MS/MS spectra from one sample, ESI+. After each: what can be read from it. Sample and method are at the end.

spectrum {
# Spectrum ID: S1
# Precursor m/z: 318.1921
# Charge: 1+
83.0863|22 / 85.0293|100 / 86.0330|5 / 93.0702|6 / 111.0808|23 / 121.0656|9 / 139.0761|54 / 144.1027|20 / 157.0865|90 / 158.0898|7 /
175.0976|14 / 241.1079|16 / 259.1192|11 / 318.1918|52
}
Level 3: CAR 8:1;O2 | C15H27NO6 | [M+H]+. tR 2.6 min.
Peak assignments: 83.0863 C6H11+; 85.0293 C4H5O2+; 93.0702 C7H9+; 111.0808 C7H11O+; 121.0656 C8H9O+; 139.0761 C8H11O2+; 144.1027 C7H14NO2+; 157.0865 C8H13O3+; 175.0976 C8H15O4+; 241.1079 C12H17O5+; 259.1192 C12H19O6+; 318.1918 C15H28NO6+ precursor

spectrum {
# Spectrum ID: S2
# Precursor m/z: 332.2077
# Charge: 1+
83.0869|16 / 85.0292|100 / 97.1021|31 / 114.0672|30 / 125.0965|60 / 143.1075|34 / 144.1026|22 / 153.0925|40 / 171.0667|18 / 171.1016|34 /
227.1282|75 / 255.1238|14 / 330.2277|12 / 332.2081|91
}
Level 3: CAR 9:1;O2 | C16H29NO6 | [M+H]+. tR 3.0 min.
Peak assignments: 83.0869 C6H11+; 85.0292 C4H5O2+; 97.1021 C7H13+; 125.0965 C8H13O+; 143.1075 C8H15O2+; 144.1026 C7H14NO2+; 153.0925 C9H13O2+; 171.0667 C8H11O4+; 227.1282 C12H19O4+; 255.1238 C13H19O5+; 332.2081 C16H30NO6+ precursor

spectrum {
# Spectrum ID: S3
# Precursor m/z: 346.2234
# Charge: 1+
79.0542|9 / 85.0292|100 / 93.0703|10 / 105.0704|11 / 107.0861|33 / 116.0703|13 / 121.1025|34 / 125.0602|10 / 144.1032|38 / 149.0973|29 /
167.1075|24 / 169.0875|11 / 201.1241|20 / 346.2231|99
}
[M+H]+ of CAR 10:1;O2, C17H31NO6 (rule-based lipid annotation). tR 2.5 min.
Peak assignments: 79.0542 C6H7+; 85.0292 C4H5O2+; 93.0703 C7H9+; 105.0704 C8H9+; 107.0861 C8H11+; 116.0703 C5H10NO2+; 121.1025 C9H13+; 125.0602 C7H9O2+; 144.1032 C7H14NO2+; 149.0973 C10H13O+; 167.1075 C10H15O2+; 169.0875 C9H13O3+; 346.2231 C17H32NO6+ precursor

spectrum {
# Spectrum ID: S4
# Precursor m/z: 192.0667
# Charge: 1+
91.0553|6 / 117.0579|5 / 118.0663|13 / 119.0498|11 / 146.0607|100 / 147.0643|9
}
C10H9NO3, seen as [M+H]+. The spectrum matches 5-hydroxyindole-3-acetic acid, O=C(O)Cc1c[nH]c2ccc(O)cc12 (MSI level 2). Compound class: Organoheterocyclic compounds / Indoles and derivatives. tR 1.6 min.
Peak assignments: 91.0553 C7H7+; 118.0663 C8H8N+; 119.0498 C8H7O+; 146.0607 C9H8NO+

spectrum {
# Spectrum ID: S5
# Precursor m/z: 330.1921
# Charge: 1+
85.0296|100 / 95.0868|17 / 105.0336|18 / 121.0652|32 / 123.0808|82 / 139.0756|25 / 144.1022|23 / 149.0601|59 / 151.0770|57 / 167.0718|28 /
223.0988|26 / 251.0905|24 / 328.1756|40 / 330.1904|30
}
CAR 9:2;O2, C16H27NO6, [M+H]+; acylcarnitine by its class-specific fragments. Only the carbons, unsaturation and extra oxygens of the chain are known. tR 2.8 min.
Peak assignments: 85.0296 C4H5O2+; 95.0868 C7H11+; 105.0336 C7H5O+; 121.0652 C8H9O+; 123.0808 C8H11O+; 139.0756 C8H11O2+; 144.1022 C7H14NO2+; 149.0601 C9H9O2+; 151.0770 C9H11O2+; 167.0718 C9H11O3+; 330.1904 C16H28NO6+ precursor

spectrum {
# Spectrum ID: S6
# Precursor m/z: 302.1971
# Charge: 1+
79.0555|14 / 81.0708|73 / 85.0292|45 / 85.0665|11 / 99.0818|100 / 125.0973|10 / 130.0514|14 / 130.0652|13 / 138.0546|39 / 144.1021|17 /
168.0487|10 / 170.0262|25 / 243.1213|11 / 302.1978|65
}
[M+H]+ of CAR 8:1;O, C15H27NO5 (rule-based lipid annotation). tR 2.8 min.
Peak assignments: 79.0555 C6H7+; 81.0708 C6H9+; 85.0292 C4H5O2+; 99.0818 C6H11O+; 125.0973 C8H13O+; 130.0514 C5H8NO3+; 130.0652 C9H8N+; 144.1021 C7H14NO2+; 302.1978 C15H28NO5+ precursor

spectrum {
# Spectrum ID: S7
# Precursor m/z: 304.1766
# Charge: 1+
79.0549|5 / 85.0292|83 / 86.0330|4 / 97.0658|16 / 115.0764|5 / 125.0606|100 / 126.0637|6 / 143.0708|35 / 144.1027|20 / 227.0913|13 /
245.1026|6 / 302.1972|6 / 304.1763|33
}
Fragments are those of a acylcarnitine. Mass fits CAR 7:1;O2, C14H25NO6, as [M+H]+. Only the carbons, unsaturation and extra oxygens of the chain are known. tR 1.7 min.
Peak assignments: 79.0549 C6H7+; 85.0292 C4H5O2+; 97.0658 C6H9O+; 115.0764 C6H11O2+; 125.0606 C7H9O2+; 143.0708 C7H11O3+; 144.1027 C7H14NO2+; 245.1026 C11H17O6+; 304.1763 C14H26NO6+ precursor

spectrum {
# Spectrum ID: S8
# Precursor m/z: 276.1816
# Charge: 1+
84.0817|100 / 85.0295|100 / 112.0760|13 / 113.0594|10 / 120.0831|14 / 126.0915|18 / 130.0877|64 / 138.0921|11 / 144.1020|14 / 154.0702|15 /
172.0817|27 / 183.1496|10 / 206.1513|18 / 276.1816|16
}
[M+H]+ of CAR 6:0;O, C13H25NO5 (rule-based lipid annotation). tR 2.4 min.
Peak assignments: 84.0817 C5H10N+; 85.0295 C4H5O2+; 112.0760 C6H10NO+; 113.0594 C6H9O2+; 126.0915 C7H12NO+; 130.0877 C6H12NO2+; 138.0921 C8H12NO+; 144.1020 C7H14NO2+; 276.1816 C13H26NO5+ precursor

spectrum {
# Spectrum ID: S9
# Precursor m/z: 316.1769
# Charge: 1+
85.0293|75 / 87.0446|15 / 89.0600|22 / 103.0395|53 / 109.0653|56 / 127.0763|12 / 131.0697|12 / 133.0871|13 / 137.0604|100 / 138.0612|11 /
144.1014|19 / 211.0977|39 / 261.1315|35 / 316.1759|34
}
CAR 8:2;O2, C15H25NO6, [M+H]+; acylcarnitine by its class-specific fragments. tR 2.3 min.
Peak assignments: 85.0293 C4H5O2+; 87.0446 C4H7O2+; 89.0600 C4H9O2+; 103.0395 C4H7O3+; 109.0653 C7H9O+; 127.0763 C7H11O2+; 133.0871 C6H13O3+; 137.0604 C8H9O2+; 211.0977 C11H15O4+; 316.1759 C15H26NO6+ precursor

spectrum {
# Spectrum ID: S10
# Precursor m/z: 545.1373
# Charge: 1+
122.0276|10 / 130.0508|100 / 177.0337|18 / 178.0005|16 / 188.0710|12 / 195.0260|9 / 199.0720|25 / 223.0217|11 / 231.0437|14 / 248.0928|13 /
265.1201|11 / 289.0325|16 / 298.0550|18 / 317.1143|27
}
Likely formula C21H28N4O9S2 ([M+H]+, ion C21H29N4O9S2+). Likely class: Carboxylic acids and derivatives. Estimated probability 0.98. tR 2.2 min.
Peak assignments: 122.0276 C3H8NO2S+; 130.0508 C5H8NO3+; 178.0005 C5H8NO2S2+; 188.0710 C11H10NO2+; 199.0720 C8H11N2O4+; 248.0928 C13H14NO4+; 265.1201 C13H17N2O4+
Possible structures for C21H28N4O9S2 [M+H]+ (probability): NC(CSSCC(NC(=O)CCC(NC(=O)Cc1ccccc1)C(=O)O)C(=O)NCC(=O)O)C(=O)O (in silico) 0.20; other 0.80

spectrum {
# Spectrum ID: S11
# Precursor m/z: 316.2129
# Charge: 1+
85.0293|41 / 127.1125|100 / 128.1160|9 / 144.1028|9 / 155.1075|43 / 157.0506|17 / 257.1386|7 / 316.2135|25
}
[M+H]+ of CAR 9:1;O, C16H29NO5 (rule-based lipid annotation). tR 3.2 min.
Peak assignments: 85.0293 C4H5O2+; 127.1125 C8H15O+; 144.1028 C7H14NO2+; 155.1075 C9H15O2+; 157.0506 C7H9O4+; 257.1386 C13H21O5+; 316.2135 C16H30NO5+ precursor

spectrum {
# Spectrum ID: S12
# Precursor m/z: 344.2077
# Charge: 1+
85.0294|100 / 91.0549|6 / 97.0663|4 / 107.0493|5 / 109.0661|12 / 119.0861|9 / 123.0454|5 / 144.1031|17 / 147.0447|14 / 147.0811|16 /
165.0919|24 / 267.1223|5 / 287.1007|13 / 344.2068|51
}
Level 3: CAR 10:2;O2 | C17H29NO6 | [M+H]+. tR 2.1 min.
Peak assignments: 85.0294 C4H5O2+; 91.0549 C7H7+; 97.0663 C6H9O+; 107.0493 C7H7O+; 109.0661 C7H9O+; 119.0861 C9H11+; 123.0454 C7H7O2+; 144.1031 C7H14NO2+; 147.0447 C9H7O2+; 147.0811 C10H11O+; 165.0919 C10H13O2+; 344.2068 C17H30NO6+ precursor

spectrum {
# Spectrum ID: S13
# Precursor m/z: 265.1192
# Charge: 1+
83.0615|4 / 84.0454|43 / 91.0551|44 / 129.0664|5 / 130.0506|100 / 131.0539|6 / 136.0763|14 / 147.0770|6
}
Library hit: Phenylacetylglutamine; C13H16N2O4; [M+H]+; NC(=O)CCC(NC(=O)Cc1ccccc1)C(=O)O. Compound class: Organic acids and derivatives / Carboxylic acids and derivatives. tR 2.0 min.
Peak assignments: 83.0615 C4H7N2+; 84.0454 C4H6NO+; 91.0551 C7H7+ benzyl/tropylium; 129.0664 C5H9N2O2+; 130.0506 C5H8NO3+ (*C(CCC(N)=O)C(=O)O); 136.0763 C8H10NO+ (*NC(=O)Cc1ccccc1); 147.0770 C5H11N2O3+ (*NC(CCC(N)=O)C(=O)O)

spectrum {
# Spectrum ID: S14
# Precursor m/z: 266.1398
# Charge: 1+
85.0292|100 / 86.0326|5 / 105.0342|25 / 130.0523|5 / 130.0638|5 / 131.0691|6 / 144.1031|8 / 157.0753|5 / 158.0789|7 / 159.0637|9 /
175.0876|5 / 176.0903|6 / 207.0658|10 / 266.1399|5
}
Ion formula C14H20NO4+; adduct and structure open. Likely class: Benzene and substituted derivatives. Estimated probability 1.00. tR 2.4 min.
Peak assignments: 85.0292 C4H5O2+; 105.0342 C7H5O+; 144.1031 C7H14NO2+; 207.0658 C11H11O4+; 266.1399 C14H20NO4+ precursor
Possible structures for C14H19NO4 [M+H]+ (probability): Benzoyl-carnitine, C[N+](C)(C)CC(CC(=O)[O-])OC(=O)c1ccccc1 0.30; other 0.70

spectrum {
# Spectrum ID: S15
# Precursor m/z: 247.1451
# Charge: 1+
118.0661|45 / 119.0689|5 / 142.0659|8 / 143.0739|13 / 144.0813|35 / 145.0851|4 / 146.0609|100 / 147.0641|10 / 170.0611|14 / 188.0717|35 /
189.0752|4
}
Ion formula C14H19N2O2+; adduct and structure open. Likely class: Carboxylic acids and derivatives. Estimated probability 1.00. tR 1.6 min.
Peak assignments: 118.0661 C8H8N+; 142.0659 C10H8N+; 143.0739 C10H9N+•; 144.0813 C10H10N+; 146.0609 C9H8NO+; 170.0611 C11H8NO+; 188.0717 C11H10NO2+

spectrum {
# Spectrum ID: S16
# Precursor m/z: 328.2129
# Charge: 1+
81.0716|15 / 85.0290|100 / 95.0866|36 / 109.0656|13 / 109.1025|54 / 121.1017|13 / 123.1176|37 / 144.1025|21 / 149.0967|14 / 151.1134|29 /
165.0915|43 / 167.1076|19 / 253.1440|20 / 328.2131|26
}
Level 3: CAR 10:2;O | C17H29NO5 | [M+H]+. tR 3.1 min.
Peak assignments: 85.0290 C4H5O2+; 95.0866 C7H11+; 109.0656 C7H9O+; 109.1025 C8H13+; 121.1017 C9H13+; 123.1176 C9H15+; 144.1025 C7H14NO2+; 149.0967 C10H13O+; 151.1134 C10H15O+; 165.0915 C10H13O2+; 167.1076 C10H15O2+; 253.1440 C14H21O4+; 328.2131 C17H30NO5+ precursor

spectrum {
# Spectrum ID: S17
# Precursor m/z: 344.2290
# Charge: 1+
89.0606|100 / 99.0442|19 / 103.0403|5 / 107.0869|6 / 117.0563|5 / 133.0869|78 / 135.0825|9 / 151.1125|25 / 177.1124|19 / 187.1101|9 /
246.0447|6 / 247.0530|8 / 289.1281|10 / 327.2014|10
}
Best structure, with high confidence: heptaethylene glycol, OCCOCCOCCOCCOCCOCCOCCO (C14H30O8, [M+NH4]+). Likely class: Organooxygen compounds. Estimated probability 1.00. tR 2.7 min.
Peak assignments: 89.0606 C4H9O2+ (*CCOCCO); 99.0442 C5H7O2+; 103.0403 C4H7O3+; 107.0869 C8H11+; 117.0563 C5H9O3+; 133.0869 C6H13O3+ (*CCOCCOCCO); 151.1125 C10H15O+; 177.1124 C8H17O4+ (*CCOCCOCCOCCO)
Possible structures for C14H30O8 [M+NH4]+ (probability): heptaethylene glycol, OCCOCCOCCOCCOCCOCCOCCO 1.00; other 0.00

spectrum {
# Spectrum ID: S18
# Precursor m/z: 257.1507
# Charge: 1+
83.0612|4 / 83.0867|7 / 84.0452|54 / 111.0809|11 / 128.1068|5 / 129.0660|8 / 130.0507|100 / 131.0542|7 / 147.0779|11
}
Likely formula C12H20N2O4 ([M+H]+, ion C12H21N2O4+). Likely class: Carboxylic acids and derivatives. Estimated probability 0.72. tR 3.0 min.
Peak assignments: 83.0612 C4H7N2+; 83.0867 C6H11+; 84.0452 C4H6NO+; 111.0809 C7H11O+; 129.0660 C5H9N2O2+; 130.0507 C5H8NO3+; 147.0779 C5H11N2O3+
Possible structures for C12H20N2O4 [M+H]+ (probability): N(2)-[(2E)-3-methylhex-2-enoyl]-glutamine, CCCC(C)=CC(=O)NC(CCC(N)=O)C(=O)O 0.17; 5-amino-2-(hept-2-enoylamino)-5-oxopentanoic acid, CCCCC=CC(=O)NC(CCC(N)=O)C(=O)O (in silico) 0.06; other 0.77

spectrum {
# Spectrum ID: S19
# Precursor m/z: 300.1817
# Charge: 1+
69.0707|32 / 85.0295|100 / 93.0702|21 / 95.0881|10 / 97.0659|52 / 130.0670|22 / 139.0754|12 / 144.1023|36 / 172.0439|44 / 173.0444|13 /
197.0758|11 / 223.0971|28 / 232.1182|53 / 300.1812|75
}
Lipid: CAR 8:2;O (C15H25NO5, [M+H]+). tR 2.5 min.
Peak assignments: 69.0707 C5H9+; 85.0295 C4H5O2+; 93.0702 C7H9+; 97.0659 C6H9O+; 139.0754 C8H11O2+; 144.1023 C7H14NO2+; 223.0971 C12H15O4+; 232.1182 C10H18NO5+; 300.1812 C15H26NO5+ precursor

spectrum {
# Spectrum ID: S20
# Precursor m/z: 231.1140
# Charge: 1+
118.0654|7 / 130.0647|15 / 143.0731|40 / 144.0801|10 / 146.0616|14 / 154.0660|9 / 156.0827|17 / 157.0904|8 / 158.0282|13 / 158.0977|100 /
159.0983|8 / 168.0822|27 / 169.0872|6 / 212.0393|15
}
Neutral formula C13H14N2O2 ([M+H]+); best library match Tetrahydroharman-3-carboxylic acid, SMILES CC1NC(C(=O)O)Cc2c1[nH]c1ccccc21. Belongs to Harmala alkaloids. tR 2.2 min.
Peak assignments: 118.0654 C8H8N+; 143.0731 C10H9N+•; 146.0616 C9H8NO+; 154.0660 C11H8N+; 156.0827 C11H10N+; 158.0977 C11H12N+; 168.0822 C12H10N+

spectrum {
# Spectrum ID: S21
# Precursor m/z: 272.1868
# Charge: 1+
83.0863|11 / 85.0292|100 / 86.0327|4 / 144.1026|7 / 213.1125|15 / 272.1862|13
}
[M+H]+ of CAR 7:1, C14H25NO4 (rule-based lipid annotation). tR 3.1 min.
Peak assignments: 83.0863 C6H11+; 85.0292 C4H5O2+; 144.1026 C7H14NO2+; 213.1125 C11H17O4+; 272.1862 C14H26NO4+ precursor

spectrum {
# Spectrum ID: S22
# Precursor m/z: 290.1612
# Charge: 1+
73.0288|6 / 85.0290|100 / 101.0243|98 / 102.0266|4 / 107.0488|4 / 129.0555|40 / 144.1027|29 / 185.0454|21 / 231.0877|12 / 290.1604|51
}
CAR 6:1;O2, C13H23NO6, [M+H]+; acylcarnitine by its class-specific fragments. The places of the oxygens and of any double bond are not determined. tR 1.6 min.
Peak assignments: 73.0288 C3H5O2+; 85.0290 C4H5O2+; 101.0243 C4H5O3+; 129.0555 C6H9O3+; 144.1027 C7H14NO2+; 231.0877 C10H15O6+; 290.1604 C13H24NO6+ precursor

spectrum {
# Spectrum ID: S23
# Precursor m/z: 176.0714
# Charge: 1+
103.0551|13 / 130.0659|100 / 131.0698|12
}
Ion formula C10H10NO2+; adduct and structure open. Likely class: Indoles and derivatives. Estimated probability 1.00. tR 2.9 min.
Peak assignments: 103.0551 C8H7+; 130.0659 C9H8N+

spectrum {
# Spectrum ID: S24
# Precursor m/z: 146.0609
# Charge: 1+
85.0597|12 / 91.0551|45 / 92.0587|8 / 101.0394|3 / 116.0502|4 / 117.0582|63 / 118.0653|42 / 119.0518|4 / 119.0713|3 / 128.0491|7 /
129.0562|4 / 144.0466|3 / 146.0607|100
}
Ion formula C9H8NO+; adduct and structure open. May be an in-source fragment. Estimated probability 1.00. tR 1.5 min.
Peak assignments: 91.0551 C7H7+; 101.0394 C8H5+; 116.0502 C8H6N+; 117.0582 C8H7N+•; 118.0653 C8H8N+; 146.0607 C9H8NO+ precursor

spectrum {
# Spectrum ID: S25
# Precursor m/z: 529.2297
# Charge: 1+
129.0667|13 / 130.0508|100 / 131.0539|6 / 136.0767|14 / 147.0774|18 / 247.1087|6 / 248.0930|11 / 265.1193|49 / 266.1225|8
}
Ion formula C26H33N4O8+; adduct and structure open. Likely class: Carboxylic acids and derivatives. Estimated probability 1.00. tR 2.0 min.
Peak assignments: 129.0667 C5H9N2O2+; 130.0508 C5H8NO3+; 136.0767 C8H10NO+; 147.0774 C5H11N2O3+; 247.1087 C13H15N2O3+; 248.0930 C13H14NO4+; 265.1193 C13H17N2O4+
Possible structures for C13H16N2O4 [2M+H]+ (probability): Phenylacetylglutamine, NC(=O)CCC(NC(=O)Cc1ccccc1)C(=O)O 0.30; other 0.70

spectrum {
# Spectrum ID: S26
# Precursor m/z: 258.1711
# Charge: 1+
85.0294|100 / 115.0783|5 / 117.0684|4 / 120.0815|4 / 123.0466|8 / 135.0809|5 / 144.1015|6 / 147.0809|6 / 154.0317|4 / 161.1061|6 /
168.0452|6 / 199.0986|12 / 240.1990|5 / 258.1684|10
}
Fragments are those of a acylcarnitine. Mass fits CAR 6:1, C13H23NO4, as [M+H]+. Double-bond position and branching are not determined. tR 2.6 min.
Peak assignments: 85.0294 C4H5O2+; 120.0815 C8H10N+; 135.0809 C9H11O+; 147.0809 C10H11O+; 199.0986 C10H15O4+

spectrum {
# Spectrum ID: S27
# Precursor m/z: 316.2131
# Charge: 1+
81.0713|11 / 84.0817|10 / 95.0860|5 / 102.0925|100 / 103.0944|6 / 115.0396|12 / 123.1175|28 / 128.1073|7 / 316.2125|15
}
Likely formula C16H29NO5 ([M+H]+, ion C16H30NO5+). Likely class: Fatty Acyls. Estimated probability 0.91. tR 2.5 min.
Peak assignments: 81.0713 C6H9+; 84.0817 C5H10N+; 95.0860 C7H11+; 102.0925 C5H12NO+; 115.0396 C5H7O3+; 123.1175 C9H15+; 128.1073 C7H14NO+; 316.2125 C16H30NO5+ precursor
Possible structures for C16H29NO5 [M+H]+ (probability): COC(=O)CCC(=O)OCCN1C(C)(C)CC(O)CC1(C)C 0.11; CC1(C)CC(OC(=O)CCCC(=O)O)CC(C)(C)N1CCO (in silico) 0.03; COC(=O)CCC(=O)OC1CC(C)(C)N(CCO)C(C)(C)C1 (in silico) 0.03; other 0.83

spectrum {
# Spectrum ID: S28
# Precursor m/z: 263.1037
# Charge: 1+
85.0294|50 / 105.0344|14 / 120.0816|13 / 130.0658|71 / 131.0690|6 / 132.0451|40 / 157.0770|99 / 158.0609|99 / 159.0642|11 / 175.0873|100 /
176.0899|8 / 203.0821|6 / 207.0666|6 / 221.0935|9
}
Likely formula C13H14N2O4 ([M+H]+, ion C13H15N2O4+). Estimated probability 0.99. tR 2.4 min.
Peak assignments: 85.0294 C4H5O2+; 105.0344 C7H5O+; 120.0816 C8H10N+; 130.0658 C9H8N+; 132.0451 C8H6NO+; 157.0770 C10H9N2+; 158.0609 C10H8NO+; 175.0873 C10H11N2O+; 203.0821 C11H11N2O2+; 207.0666 C11H11O4+; 221.0935 C11H13N2O3+
Possible structures for C13H14N2O4 [M+H]+ (probability): 2-acetamido-3-(2-oxo-1,3-dihydroindol-3-yl)propanoic acid, CC(=O)NC(CC1C(=O)Nc2ccccc21)C(=O)O 0.30; CC(=O)N1C(C(=O)O)CC2(O)c3ccccc3NC12 0.18; other 0.52

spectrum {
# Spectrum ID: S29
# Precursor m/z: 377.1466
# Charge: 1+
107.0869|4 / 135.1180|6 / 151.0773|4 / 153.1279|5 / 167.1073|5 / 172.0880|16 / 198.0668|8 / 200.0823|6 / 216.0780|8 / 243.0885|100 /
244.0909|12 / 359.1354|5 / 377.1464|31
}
Formula C17H20N4O6, ion [M+H]+. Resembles Riboflavin (Cc1cc2nc3c(=O)[nH]c(=O)nc-3n(CC(O)C(O)C(O)CO)c2cc1C) but not peak for peak; possibly an isomer. Class: Organoheterocyclic compounds / Pteridines and derivatives. tR 2.8 min.
Peak assignments: 172.0880 C10H10N3+; 198.0668 C11H8N3O+; 200.0823 C11H10N3O+; 359.1354 C17H19N4O5+; 377.1464 C17H21N4O6+ precursor

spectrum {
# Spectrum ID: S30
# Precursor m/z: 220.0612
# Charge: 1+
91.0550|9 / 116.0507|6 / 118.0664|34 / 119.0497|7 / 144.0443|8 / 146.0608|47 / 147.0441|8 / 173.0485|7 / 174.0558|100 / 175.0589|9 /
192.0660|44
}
Likely formula C11H9NO4 ([M+H]+, ion C11H10NO4+). Estimated probability 1.00. tR 2.7 min.
Peak assignments: 91.0550 C7H7+; 116.0507 C8H6N+; 118.0664 C8H8N+; 119.0497 C8H7O+; 144.0443 C9H6NO+; 146.0608 C9H8NO+; 147.0441 C9H7O2+; 174.0558 C10H8NO2+; 192.0660 C10H10NO3+
Possible structures for C11H9NO4 [M+H]+ (probability): 4-hydroxy-8-methoxyquinoline-2-carboxylic acid, COc1cccc2c(O)cc(C(=O)O)nc12 0.40; 2-(8-hydroxy-4-oxo-1H-quinolin-2-yl)acetic acid, O=C(O)Cc1cc(=O)c2cccc(O)c2[nH]1 0.04; other 0.56

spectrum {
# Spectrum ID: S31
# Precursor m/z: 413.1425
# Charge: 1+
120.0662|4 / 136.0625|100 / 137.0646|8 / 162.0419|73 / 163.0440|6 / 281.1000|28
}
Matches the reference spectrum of N6-Threonylcarbamoyladenosine. Formula C15H20N6O8, ion [M+H]+, structure C(=O)(O)C(NC(=O)Nc1ncnc2c1ncn2C1OC(CO)C(O)C1O)C(C)O. Class: Purine nucleosides. tR 2.3 min.
Peak assignments: 120.0662 C4H10NO3+ (*NC(C(=O)O)C(C)O); 136.0625 C5H6N5+ protonated adenine; 162.0419 C6H4N5O+

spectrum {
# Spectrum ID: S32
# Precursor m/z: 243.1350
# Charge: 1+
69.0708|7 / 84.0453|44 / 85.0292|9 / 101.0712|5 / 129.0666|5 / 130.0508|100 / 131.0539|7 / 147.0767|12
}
Likely formula C11H18N2O4 ([M+H]+, ion C11H19N2O4+). Likely class: Carboxylic acids and derivatives. Estimated probability 0.98. tR 2.0 min.
Peak assignments: 69.0708 C5H9+; 84.0453 C4H6NO+; 85.0292 C4H5O2+; 101.0712 C4H9N2O+; 129.0666 C5H9N2O2+; 130.0508 C5H8NO3+; 147.0767 C5H11N2O3+
Possible structures for C11H18N2O4 [M+H]+ (probability): 5-amino-2-(hex-2-enoylamino)-5-oxopentanoic acid, CCCC=CC(=O)NC(CCC(N)=O)C(=O)O (in silico) 0.19; other 0.81

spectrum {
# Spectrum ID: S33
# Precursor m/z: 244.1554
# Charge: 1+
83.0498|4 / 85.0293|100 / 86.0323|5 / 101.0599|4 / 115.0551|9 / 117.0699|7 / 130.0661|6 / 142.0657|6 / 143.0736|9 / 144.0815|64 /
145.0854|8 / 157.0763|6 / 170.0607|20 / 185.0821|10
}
Ion formula C12H22NO4+; adduct and structure open. Likely class: Fatty Acyls. Estimated probability 1.00. tR 1.8 min.
Peak assignments: 83.0498 C5H7O+; 85.0293 C4H5O2+; 101.0599 C5H9O2+; 115.0551 C9H7+; 117.0699 C9H9+; 130.0661 C9H8N+; 142.0657 C10H8N+; 144.0815 C10H10N+; 185.0821 C9H13O4+

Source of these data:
Organism: Homo sapiens
Acquired on: maXis
Study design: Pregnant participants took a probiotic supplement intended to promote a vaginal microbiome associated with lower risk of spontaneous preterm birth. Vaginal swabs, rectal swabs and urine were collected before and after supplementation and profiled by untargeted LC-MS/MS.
Run details: clinical group: pregnant; treatment: before probiotic supplement; method: C18 RP-UHPLC, positive, Bruker maXis Impact; material: urine
Project: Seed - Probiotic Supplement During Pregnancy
Tags: vaginal swabs, rectal swabs, urine, probiotic, pregnant
Repository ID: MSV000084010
